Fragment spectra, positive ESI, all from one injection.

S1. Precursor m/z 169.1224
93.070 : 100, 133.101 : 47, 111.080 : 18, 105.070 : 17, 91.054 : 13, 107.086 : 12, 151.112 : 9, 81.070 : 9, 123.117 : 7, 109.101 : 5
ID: C10H17O2+; most likely C10H16O2 as [M+H]+. No structure assigned. Estimated probability 0.85. Eluted at 6.1 min.
Peak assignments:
  81.070: C6H9+ loss of C4H8O2
  91.054: C7H7+ loss of C3H10O2
  93.070: C7H9+ loss of C3H8O2
  105.070: C8H9+ loss of C2H8O2
  107.086: C8H11+ loss of C2H6O2
  109.101: C8H13+ loss of C2H4O2
  111.080: C7H11O+ loss of C3H6O
  123.117: C9H15+ loss of CH2O2
  133.101: C10H13+ loss of 2 H2O
  151.112: C10H15O+ loss of H2O

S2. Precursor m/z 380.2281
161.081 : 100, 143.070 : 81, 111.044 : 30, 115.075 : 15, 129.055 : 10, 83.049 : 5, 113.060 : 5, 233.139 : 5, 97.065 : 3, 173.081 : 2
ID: C17H34NO8+; most likely C17H30O8 as [M+NH4]+. No structure assigned. Estimated probability 1.00. Eluted at 6.2 min.
Peak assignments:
  83.049: C5H7O+
  111.044: C6H7O2+
  113.060: C6H9O2+
  115.075: C6H11O2+
  143.070: C7H11O3+
  161.081: C7H13O4+
  233.139: C11H21O5+

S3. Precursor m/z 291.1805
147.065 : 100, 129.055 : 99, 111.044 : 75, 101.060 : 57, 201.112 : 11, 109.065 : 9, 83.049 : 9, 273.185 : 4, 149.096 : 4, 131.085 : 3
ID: C14H27O6+; most likely C14H26O6 as [M+H]+. No structure assigned. Likely class: Fatty Acyls. Estimated probability 0.98. Eluted at 6.5 min.
Peak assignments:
  83.049: C5H7O+
  101.060: C5H9O2+
  109.065: C7H9O+
  111.044: C6H7O2+
  201.112: C10H17O4+ loss of C4H10O2

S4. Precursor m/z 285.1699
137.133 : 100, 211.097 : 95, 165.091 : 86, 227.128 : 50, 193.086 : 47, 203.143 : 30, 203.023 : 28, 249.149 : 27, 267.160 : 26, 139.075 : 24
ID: C15H25O5+; most likely C15H24O5 as [M+H]+. No structure assigned. Estimated probability 0.92. Eluted at 6.2 min.
Peak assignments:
  137.133: C10H17+
  139.075: C8H11O2+
  165.091: C10H13O2+
  203.143: C14H19O+ loss of CH6O4
  211.097: C11H15O4+ loss of C4H10O
  227.128: C12H19O4+ loss of C3H6O
  249.149: C15H21O3+ loss of 2 H2O
  267.160: C15H23O4+ loss of H2O

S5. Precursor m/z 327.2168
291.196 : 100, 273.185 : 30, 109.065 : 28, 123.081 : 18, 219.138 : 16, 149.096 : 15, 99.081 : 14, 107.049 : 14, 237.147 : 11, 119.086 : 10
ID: C18H31O5+; most likely C18H30O5 as [M+H]+. No structure assigned. Estimated probability 0.84. Eluted at 6.2 min.
Peak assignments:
  99.081: C6H11O+
  107.049: C7H7O+
  109.065: C7H9O+
  119.086: C9H11+
  123.081: C8H11O+
  149.096: C10H13O+
  273.185: C18H25O2+ loss of 3 H2O
  291.196: C18H27O3+ loss of 2 H2O

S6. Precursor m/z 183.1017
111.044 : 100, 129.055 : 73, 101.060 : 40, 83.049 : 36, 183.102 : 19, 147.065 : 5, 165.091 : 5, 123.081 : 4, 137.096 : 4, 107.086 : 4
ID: Composition C10H15O3+; not identified further. Possibly formed in the source. Estimated probability 1.00. Eluted at 6.2 min.
Peak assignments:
  83.049: C5H7O+
  101.060: C5H9O2+ loss of C5H6O
  111.044: C6H7O2+ loss of C4H8O
  165.091: C10H13O2+ loss of H2O
  183.102: precursor

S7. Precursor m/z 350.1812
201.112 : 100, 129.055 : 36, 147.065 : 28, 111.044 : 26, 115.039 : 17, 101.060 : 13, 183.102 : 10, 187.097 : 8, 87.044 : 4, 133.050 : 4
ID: C15H28NO8+; most likely C15H24O8 as [M+NH4]+. No structure assigned. Estimated probability 0.99. Eluted at 6.2 min.
Peak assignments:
  87.044: C4H7O2+
  101.060: C5H9O2+
  111.044: C6H7O2+
  115.039: C5H7O3+
  133.050: C5H9O4+
  183.102: C10H15O3+
  187.097: C9H15O4+
  201.112: C10H17O4+

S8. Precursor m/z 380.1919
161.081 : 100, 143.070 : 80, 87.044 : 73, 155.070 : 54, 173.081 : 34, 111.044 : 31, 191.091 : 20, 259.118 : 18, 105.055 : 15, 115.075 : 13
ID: C16H30NO9+; most likely C16H26O9 as [M+NH4]+. No structure assigned. Likely class: Carboxylic acids and derivatives. Estimated probability 0.98. Eluted at 6.3 min.
Peak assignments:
  87.044: C4H7O2+
  105.055: C4H9O3+
  111.044: C6H7O2+
  115.075: C6H11O2+
  143.070: C7H11O3+
  155.070: C8H11O3+
  161.081: C7H13O4+
  173.081: C8H13O4+
  191.091: C8H15O5+
  259.118: C12H19O6+
Chance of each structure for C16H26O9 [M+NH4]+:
  0.33 CC(O)CC(=O)OC(C)CC(=O)OC(C)CC(=O)OC(C)CC(=O)O
  0.67 none of these

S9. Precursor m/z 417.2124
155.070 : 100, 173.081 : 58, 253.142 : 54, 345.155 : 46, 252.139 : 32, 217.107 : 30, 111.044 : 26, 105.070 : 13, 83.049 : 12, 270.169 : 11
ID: Composition C20H33O9+; not identified further. Estimated probability 0.90. Eluted at 6.6 min.
Peak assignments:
  83.049: C5H7O+
  105.070: C8H9+
  111.044: C6H7O2+
  155.070: C8H11O3+
  173.081: C8H13O4+
  217.107: C10H17O5+
  345.155: C16H25O8+ loss of C4H8O
Chance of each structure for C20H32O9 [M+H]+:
  0.12 O=C1CCCCC(=O)OCCOCCOC(=O)CCCCC(=O)OCCCCO1 (in silico)
  0.03 CC1CCOC(=O)CCCCC(=O)OCCOCCOC(=O)CCCCC(=O)O1 (in silico)
  0.85 none of these

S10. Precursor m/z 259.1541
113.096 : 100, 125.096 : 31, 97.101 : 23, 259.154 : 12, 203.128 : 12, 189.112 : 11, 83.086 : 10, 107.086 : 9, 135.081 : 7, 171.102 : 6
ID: Composition C13H23O5+; not identified further. Estimated probability 0.91. Eluted at 6.5 min.
Peak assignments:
  83.086: C6H11+
  97.101: C7H13+
  107.086: C8H11+
  113.096: C7H13O+
  125.096: C8H13O+
  135.081: C9H11O+
  171.102: C9H15O3+ loss of C4H8O2
  189.112: C9H17O4+ loss of C4H6O
  203.128: C10H19O4+ loss of C3H4O
  259.154: precursor

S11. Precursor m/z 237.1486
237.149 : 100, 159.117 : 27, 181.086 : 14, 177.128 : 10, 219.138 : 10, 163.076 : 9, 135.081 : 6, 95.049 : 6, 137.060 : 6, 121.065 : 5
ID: Composition C14H21O3+; not identified further. Estimated probability 1.00. Eluted at 6.2 min.
Peak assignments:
  95.049: C6H7O+
  121.065: C8H9O+
  135.081: C9H11O+
  137.060: C8H9O2+
  159.117: C12H15+ loss of C2H6O3
  163.076: C10H11O2+ loss of C4H10O
  177.128: C12H17O+ loss of C2H4O2
  181.086: C10H13O3+ loss of C4H8
  219.138: C14H19O2+ loss of H2O
  237.149: precursor

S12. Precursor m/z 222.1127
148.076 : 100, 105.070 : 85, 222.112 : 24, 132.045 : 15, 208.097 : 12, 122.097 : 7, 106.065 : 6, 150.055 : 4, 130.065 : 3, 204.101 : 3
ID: C12H16NO3+; most likely C12H15NO3 as [M+H]+. No structure assigned. Estimated probability 0.99. Eluted at 6.0 min.
Peak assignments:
  105.070: C8H9+
  106.065: C7H8N+
  122.097: C8H12N+
  132.045: C8H6NO+ loss of C4H10O2
  148.076: C9H10NO+ loss of C3H6O2
  208.097: C11H14NO3+ loss of CH2
  222.112: precursor
Chance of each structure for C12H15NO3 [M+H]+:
  0.18 methyl 3-oxo-3-(2-phenylethylamino)propanoate, COC(=O)CC(=O)NCCc1ccccc1
  0.04 O=C(O)CCC(=O)NCCc1ccccc1
  0.78 none of these

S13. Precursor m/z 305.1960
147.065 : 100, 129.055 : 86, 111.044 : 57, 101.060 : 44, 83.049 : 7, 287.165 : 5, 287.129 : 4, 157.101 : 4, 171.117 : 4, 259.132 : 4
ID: C15H29O6+; most likely C15H28O6 as [M+H]+. No structure assigned. Likely class: Fatty Acyls. Estimated probability 1.00. Eluted at 6.3 min.
Peak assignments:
  83.049: C5H7O+
  101.060: C5H9O2+
  111.044: C6H7O2+

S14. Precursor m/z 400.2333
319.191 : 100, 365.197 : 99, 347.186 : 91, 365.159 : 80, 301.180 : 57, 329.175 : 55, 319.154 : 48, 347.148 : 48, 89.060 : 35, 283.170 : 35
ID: C20H34NO7+; most likely C20H30O7 as [M+NH4]+. No structure assigned. Estimated probability 0.91. Eluted at 6.1 min.
Peak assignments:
  89.060: C4H9O2+
  283.170: C19H23O2+
  301.180: C19H25O3+ loss of CH9NO4
  319.154: C18H23O5+ loss of C2H11NO2
  319.191: C19H27O4+ loss of CH7NO3
  329.175: C20H25O4+ loss of H9NO3
  347.186: C20H27O5+ loss of 2 H2O + NH3
  365.197: C20H29O6+ loss of H2O + NH3

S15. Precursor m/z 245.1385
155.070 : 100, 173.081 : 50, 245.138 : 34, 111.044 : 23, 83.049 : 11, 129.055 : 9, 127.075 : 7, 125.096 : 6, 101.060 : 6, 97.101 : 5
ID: Composition C12H21O5+; not identified further. Estimated probability 0.96. Eluted at 6.5 min.
Peak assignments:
  83.049: C5H7O+
  97.101: C7H13+
  101.060: C5H9O2+
  111.044: C6H7O2+
  125.096: C8H13O+
  127.075: C7H11O2+
  155.070: C8H11O3+ loss of C4H10O2
  173.081: C8H13O4+ loss of C4H8O
  245.138: precursor

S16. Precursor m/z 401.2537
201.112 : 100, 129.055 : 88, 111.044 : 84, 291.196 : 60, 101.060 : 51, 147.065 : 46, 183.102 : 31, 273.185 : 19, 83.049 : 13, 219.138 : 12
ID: Composition C21H37O7+; not identified further. Estimated probability 0.91. Eluted at 6.3 min.
Peak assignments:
  83.049: C5H7O+
  101.060: C5H9O2+
  111.044: C6H7O2+
  183.102: C10H15O3+
  201.112: C10H17O4+
  219.138: C14H19O2+
  273.185: C18H25O2+
  291.196: C18H27O3+

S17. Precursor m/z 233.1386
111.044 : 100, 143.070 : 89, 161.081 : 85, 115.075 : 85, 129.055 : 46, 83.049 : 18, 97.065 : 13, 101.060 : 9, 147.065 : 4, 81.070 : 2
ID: C11H21O5+; most likely C11H20O5 as [M+H]+. No structure assigned. Estimated probability 1.00. Eluted at 6.4 min.
Peak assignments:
  83.049: C5H7O+
  97.065: C6H9O+
  101.060: C5H9O2+
  111.044: C6H7O2+
  115.075: C6H11O2+
  143.070: C7H11O3+ loss of C4H10O2
  161.081: C7H13O4+ loss of C4H8O
Chance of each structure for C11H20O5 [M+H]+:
  0.15 6-O-(4-hydroxybutyl) 1-O-methyl hexanedioate, COC(=O)CCCCC(=O)OCCCCO
  0.15 7-(4-hydroxybutoxy)-7-oxoheptanoic acid, O=C(O)CCCCCC(=O)OCCCCO
  0.03 neopentyl glycol adipate, CC(C)(CO)COC(=O)CCCCC(=O)O
  0.67 none of these

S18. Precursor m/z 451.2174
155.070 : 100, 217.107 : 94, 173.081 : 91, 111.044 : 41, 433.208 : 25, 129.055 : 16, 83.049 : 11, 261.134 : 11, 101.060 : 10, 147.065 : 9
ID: Composition C20H35O11+; not identified further. Likely class: Carboxylic acids and derivatives. Estimated probability 1.00. Eluted at 6.0 min.
Peak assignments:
  83.049: C5H7O+
  101.060: C5H9O2+
  111.044: C6H7O2+
  155.070: C8H11O3+
  173.081: C8H13O4+
  217.107: C10H17O5+
  261.134: C12H21O6+
  433.208: C20H33O10+ loss of H2O

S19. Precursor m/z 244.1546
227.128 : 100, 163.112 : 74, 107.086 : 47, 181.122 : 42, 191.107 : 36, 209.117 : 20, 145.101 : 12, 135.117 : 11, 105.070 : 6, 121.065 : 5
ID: C12H22NO4+; most likely C12H18O4 as [M+NH4]+. No structure assigned. Estimated probability 0.94. Eluted at 6.1 min.
Peak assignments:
  105.070: C8H9+
  107.086: C8H11+
  121.065: C8H9O+
  135.117: C10H15+
  145.101: C11H13+ loss of CH9NO4
  163.112: C11H15O+ loss of CH7NO3
  181.122: C11H17O2+ loss of CH5NO2
  191.107: C12H15O2+ loss of 2 H2O + NH3
  209.117: C12H17O3+ loss of H2O + NH3
  227.128: C12H19O4+ loss of NH3

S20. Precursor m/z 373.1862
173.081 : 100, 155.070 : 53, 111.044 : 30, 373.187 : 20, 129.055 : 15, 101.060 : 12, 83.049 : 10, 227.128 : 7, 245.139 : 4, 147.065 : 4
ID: Composition C18H29O8+; not identified further. Estimated probability 0.92. Eluted at 6.5 min.
Peak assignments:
  83.049: C5H7O+
  101.060: C5H9O2+
  111.044: C6H7O2+
  155.070: C8H11O3+
  173.081: C8H13O4+
  227.128: C12H19O4+
  245.139: C12H21O5+
  373.187: precursor

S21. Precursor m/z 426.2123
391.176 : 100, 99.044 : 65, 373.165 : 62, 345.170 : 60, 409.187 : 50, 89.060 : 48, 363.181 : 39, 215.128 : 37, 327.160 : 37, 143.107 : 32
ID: C21H32NO8+; most likely C21H28O8 as [M+NH4]+. No structure assigned. Estimated probability 0.96. Eluted at 6.3 min.
Peak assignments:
  89.060: C4H9O2+
  99.044: C5H7O2+
  143.107: C8H15O2+
  215.128: C11H19O4+
  327.160: C20H23O4+ loss of CH9NO4
  345.170: C20H25O5+ loss of CH7NO3
  363.181: C20H27O6+ loss of CH5NO2
  373.165: C21H25O6+ loss of 2 H2O + NH3
  391.176: C21H27O7+ loss of H2O + NH3
  409.187: C21H29O8+ loss of NH3

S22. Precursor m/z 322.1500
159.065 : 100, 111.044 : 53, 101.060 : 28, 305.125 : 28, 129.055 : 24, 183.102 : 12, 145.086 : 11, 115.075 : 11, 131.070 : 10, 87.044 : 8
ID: Tentative composition C13H24NO8+. Estimated probability 0.88. Eluted at 6.5 min.
Peak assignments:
  87.044: C4H7O2+
  101.060: C5H9O2+
  111.044: C6H7O2+
  115.075: C6H11O2+
  131.070: C6H11O3+
  145.086: C7H13O3+
  159.065: C7H11O4+
  183.102: C10H15O3+

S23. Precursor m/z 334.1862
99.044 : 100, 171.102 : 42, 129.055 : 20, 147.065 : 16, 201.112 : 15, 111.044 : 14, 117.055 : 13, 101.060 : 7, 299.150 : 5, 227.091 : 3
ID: Composition C15H28NO7+; not identified further. Estimated probability 1.00. Eluted at 6.5 min.
Peak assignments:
  99.044: C5H7O2+
  101.060: C5H9O2+
  111.044: C6H7O2+
  117.055: C5H9O3+
  171.102: C9H15O3+
  201.112: C10H17O4+
  299.150: C15H23O6+ loss of H2O + NH3

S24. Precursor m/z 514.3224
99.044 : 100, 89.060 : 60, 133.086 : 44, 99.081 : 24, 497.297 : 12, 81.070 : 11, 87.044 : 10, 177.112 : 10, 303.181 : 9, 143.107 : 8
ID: C23H48NO11+; most likely C23H44O11 as [M+NH4]+. No structure assigned. Estimated probability 0.96. Eluted at 6.6 min.
Peak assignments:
  81.070: C6H9+
  87.044: C4H7O2+
  89.060: C4H9O2+
  99.044: C5H7O2+
  99.081: C6H11O+
  133.086: C6H13O3+
  143.107: C8H15O2+
  177.112: C8H17O4+
  497.297: C23H45O11+ loss of NH3

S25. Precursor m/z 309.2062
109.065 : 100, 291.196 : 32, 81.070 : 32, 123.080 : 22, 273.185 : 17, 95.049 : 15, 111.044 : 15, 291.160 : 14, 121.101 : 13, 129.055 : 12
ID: C18H29O4+; most likely C18H28O4 as [M+H]+. No structure assigned. Estimated probability 0.71. Eluted at 6.4 min.
Peak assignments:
  81.070: C6H9+
  95.049: C6H7O+
  109.065: C7H9O+
  111.044: C6H7O2+
  121.101: C9H13+
  123.080: C8H11O+
  273.185: C18H25O2+ loss of 2 H2O
  291.196: C18H27O3+ loss of H2O
Chance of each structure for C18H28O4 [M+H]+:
  0.08 9-B1-PhytoP, CCC1=C(C=CC(O)CCCCCCCC(=O)O)C(=O)CC1
  0.03 9-L1-PhytoP (LMFA02030005), CCC1=C(C=CC(O)CCCCCCCC(=O)O)CCC1=O
  0.89 none of these

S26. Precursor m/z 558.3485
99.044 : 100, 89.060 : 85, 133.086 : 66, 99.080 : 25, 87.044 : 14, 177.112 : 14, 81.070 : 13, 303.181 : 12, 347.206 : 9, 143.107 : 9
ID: C25H52NO12+; most likely C25H48O12 as [M+NH4]+. No structure assigned. Estimated probability 0.99. Eluted at 6.7 min.
Peak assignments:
  81.070: C6H9+
  87.044: C4H7O2+
  89.060: C4H9O2+
  99.044: C5H7O2+
  99.080: C6H11O+
  133.086: C6H13O3+
  143.107: C8H15O2+
  177.112: C8H17O4+
  303.181: C15H27O6+

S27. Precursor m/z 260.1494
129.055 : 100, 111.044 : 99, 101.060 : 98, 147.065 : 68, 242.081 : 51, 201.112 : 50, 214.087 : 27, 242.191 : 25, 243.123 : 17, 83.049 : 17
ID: C12H22NO5+; most likely C12H18O5 as [M+NH4]+. No structure assigned. Estimated probability 0.92. Eluted at 6.2 min.
Peak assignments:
  83.049: C5H7O+
  101.060: C5H9O2+
  111.044: C6H7O2+
  201.112: C10H17O4+ loss of C2H5NO
  243.123: C12H19O5+ loss of NH3

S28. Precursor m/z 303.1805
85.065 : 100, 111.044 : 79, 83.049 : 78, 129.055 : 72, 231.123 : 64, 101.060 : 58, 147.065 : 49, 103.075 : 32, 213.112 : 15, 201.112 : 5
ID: C15H27O6+; most likely C15H26O6 as [M+H]+. No structure assigned. Estimated probability 0.90. Eluted at 6.3 min.
Peak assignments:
  83.049: C5H7O+
  85.065: C5H9O+
  101.060: C5H9O2+
  103.075: C5H11O2+
  111.044: C6H7O2+
  201.112: C10H17O4+
  213.112: C11H17O4+ loss of C4H10O2
  231.123: C11H19O5+ loss of C4H8O

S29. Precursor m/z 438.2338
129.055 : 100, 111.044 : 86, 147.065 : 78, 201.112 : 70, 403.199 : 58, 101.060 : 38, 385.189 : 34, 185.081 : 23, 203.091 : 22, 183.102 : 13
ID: C19H36NO10+; most likely C19H32O10 as [M+NH4]+. No structure assigned. Estimated probability 1.00. Eluted at 6.2 min.
Peak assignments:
  101.060: C5H9O2+
  111.044: C6H7O2+
  183.102: C10H15O3+
  185.081: C9H13O4+
  201.112: C10H17O4+
  203.091: C9H15O5+

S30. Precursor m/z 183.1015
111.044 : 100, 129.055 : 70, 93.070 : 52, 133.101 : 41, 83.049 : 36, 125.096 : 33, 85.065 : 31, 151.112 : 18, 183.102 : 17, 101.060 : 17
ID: Composition C10H15O3+; not identified further. Estimated probability 1.00. Eluted at 6.6 min.
Peak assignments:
  83.049: C5H7O+
  85.065: C5H9O+ loss of C5H6O2
  93.070: C7H9+ loss of C3H6O3
  101.060: C5H9O2+ loss of C5H6O
  111.044: C6H7O2+ loss of C4H8O
  125.096: C8H13O+ loss of C2H2O2
  183.102: precursor

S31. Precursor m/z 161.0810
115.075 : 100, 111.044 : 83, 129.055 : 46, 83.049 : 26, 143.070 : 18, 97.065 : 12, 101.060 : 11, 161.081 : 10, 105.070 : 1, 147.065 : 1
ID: Composition C7H13O4+; not identified further. Possibly formed in the source. Estimated probability 1.00. Eluted at 6.3 min.
Peak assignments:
  83.049: C5H7O+ loss of C2H6O3
  97.065: C6H9O+ loss of CH2O2 + H2O
  101.060: C5H9O2+ loss of C2H4O2
  111.044: C6H7O2+ loss of CH6O2
  115.075: C6H11O2+ loss of CH2O2
  143.070: C7H11O3+ loss of H2O
  161.081: precursor

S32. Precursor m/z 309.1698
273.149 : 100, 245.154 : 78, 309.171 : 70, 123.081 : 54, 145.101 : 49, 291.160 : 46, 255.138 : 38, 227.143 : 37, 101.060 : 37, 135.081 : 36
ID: C17H25O5+; most likely C17H24O5 as [M+H]+. No structure assigned. Estimated probability 0.88. Eluted at 6.6 min.
Peak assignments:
  101.060: C5H9O2+
  123.081: C8H11O+
  135.081: C9H11O+
  145.101: C11H13+
  227.143: C16H19O+ loss of CH6O4
  245.154: C16H21O2+ loss of CH2O2 + H2O
  255.138: C17H19O2+ loss of 3 H2O
  273.149: C17H21O3+ loss of 2 H2O
  309.171: precursor

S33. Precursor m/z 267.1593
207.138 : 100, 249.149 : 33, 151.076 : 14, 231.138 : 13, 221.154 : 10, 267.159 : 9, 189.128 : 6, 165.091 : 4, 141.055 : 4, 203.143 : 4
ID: Composition C15H23O4+; not identified further. Estimated probability 0.99. Eluted at 6.4 min.
Peak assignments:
  141.055: C7H9O3+
  151.076: C9H11O2+
  165.091: C10H13O2+
  189.128: C13H17O+ loss of C2H6O3
  207.138: C13H19O2+ loss of C2H4O2
  221.154: C14H21O2+ loss of CH2O2
  231.138: C15H19O2+ loss of 2 H2O
  249.149: C15H21O3+ loss of H2O
  267.159: precursor

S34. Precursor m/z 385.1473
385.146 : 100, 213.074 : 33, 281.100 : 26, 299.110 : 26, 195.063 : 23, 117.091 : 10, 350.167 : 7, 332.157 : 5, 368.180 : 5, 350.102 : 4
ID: C16H26NaO9+; most likely C16H26O9 as [M+Na]+. No structure assigned. Estimated probability 0.97. Eluted at 6.3 min.
Peak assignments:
  117.091: C6H13O2+
  195.063: C8H12NaO4+
  213.074: C8H14NaO5+
  281.100: C12H18NaO6+
  299.110: C12H20NaO7+ loss of C4H6O2
  385.146: precursor
Chance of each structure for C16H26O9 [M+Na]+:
  0.46 CC(O)CC(=O)OC(C)CC(=O)OC(C)CC(=O)OC(C)CC(=O)O
  0.04 CCC(O)C(=O)OC(CC)C(=O)OC(CC)C(=O)OC(CC)C(=O)O
  0.50 none of these

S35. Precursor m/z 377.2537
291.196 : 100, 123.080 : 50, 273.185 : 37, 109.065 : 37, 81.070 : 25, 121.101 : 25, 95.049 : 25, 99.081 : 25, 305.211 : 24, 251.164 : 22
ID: C19H37O7+; most likely C19H36O7 as [M+H]+. No structure assigned. Likely class: Fatty Acyls. Estimated probability 0.99. Eluted at 6.2 min.
Peak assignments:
  81.070: C6H9+
  95.049: C6H7O+
  99.081: C6H11O+
  109.065: C7H9O+
  121.101: C9H13+
  123.080: C8H11O+
  273.185: C18H25O2+
  291.196: C18H27O3+ loss of CH10O4
  305.211: C19H29O3+ loss of H8O4

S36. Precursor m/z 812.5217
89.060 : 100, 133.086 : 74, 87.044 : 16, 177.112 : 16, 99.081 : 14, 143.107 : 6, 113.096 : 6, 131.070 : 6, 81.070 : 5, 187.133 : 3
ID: C36H78NO18+; most likely C36H74O18 as [M+NH4]+. No structure assigned. Likely class: Organooxygen compounds. Estimated probability 0.91. Eluted at 6.0 min.
Peak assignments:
  81.070: C6H9+
  87.044: C4H7O2+
  89.060: C4H9O2+
  99.081: C6H11O+
  113.096: C7H13O+
  131.070: C6H11O3+
  133.086: C6H13O3+
  143.107: C8H15O2+
  177.112: C8H17O4+
Chance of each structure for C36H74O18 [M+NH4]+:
  0.30 CCC(COCCOCCOCCOCCOCCO)(COCCOCCOCCOCCOCCO)COCCOCCOCCOCCOCCO
  0.05 CCC(COCCOCCOCCOCCO)(COCCOCCOCCOCCO)COCCOCCOCCOCCOCCOCCOCCO (in silico)
  0.04 CCC(CO)(COCCOCCOCCOCCOCCOCCOCCO)COCCOCCOCCOCCOCCOCCOCCOCCO (in silico)
  0.61 none of these

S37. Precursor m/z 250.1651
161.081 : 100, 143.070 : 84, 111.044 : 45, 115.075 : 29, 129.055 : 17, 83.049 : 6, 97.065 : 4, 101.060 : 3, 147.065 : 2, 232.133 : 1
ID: C11H24NO5+; most likely C11H20O5 as [M+NH4]+. No structure assigned. Estimated probability 0.99. Eluted at 6.3 min.
Peak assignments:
  83.049: C5H7O+
  97.065: C6H9O+
  111.044: C6H7O2+
  115.075: C6H11O2+
  161.081: C7H13O4+ loss of C4H11NO
Chance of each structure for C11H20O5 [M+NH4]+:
  0.11 7-(4-hydroxybutoxy)-7-oxoheptanoic acid, O=C(O)CCCCCC(=O)OCCCCO
  0.08 6-O-(4-hydroxybutyl) 1-O-methyl hexanedioate, COC(=O)CCCCC(=O)OCCCCO
  0.81 none of these

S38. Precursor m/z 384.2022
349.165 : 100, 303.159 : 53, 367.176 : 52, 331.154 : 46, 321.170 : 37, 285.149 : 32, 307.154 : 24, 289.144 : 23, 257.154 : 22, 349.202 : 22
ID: C19H30NO7+; most likely C19H26O7 as [M+NH4]+. No structure assigned. Estimated probability 0.97. Eluted at 6.6 min.
Peak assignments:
  257.154: C17H21O2+
  285.149: C18H21O3+ loss of CH9NO4
  289.144: C17H21O4+ loss of C2H9NO3
  303.159: C18H23O4+ loss of CH7NO3
  307.154: C17H23O5+ loss of C2H7NO2
  321.170: C18H25O5+ loss of CH5NO2
  331.154: C19H23O5+ loss of 2 H2O + NH3
  349.165: C19H25O6+ loss of H2O + NH3
  367.176: C19H27O7+ loss of NH3

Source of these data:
Source given for the study: environmental samples
Mass spectrometer: Q Exactive
Preparation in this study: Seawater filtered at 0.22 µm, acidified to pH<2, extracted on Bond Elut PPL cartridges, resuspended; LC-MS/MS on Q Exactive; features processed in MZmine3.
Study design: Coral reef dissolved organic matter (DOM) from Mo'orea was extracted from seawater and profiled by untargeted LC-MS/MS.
Setting: coral reef, Mo'orea
Method: Q Exactive LC-MS/MS, PPL extract
Material: seawater DOM (PPL extract)
Project: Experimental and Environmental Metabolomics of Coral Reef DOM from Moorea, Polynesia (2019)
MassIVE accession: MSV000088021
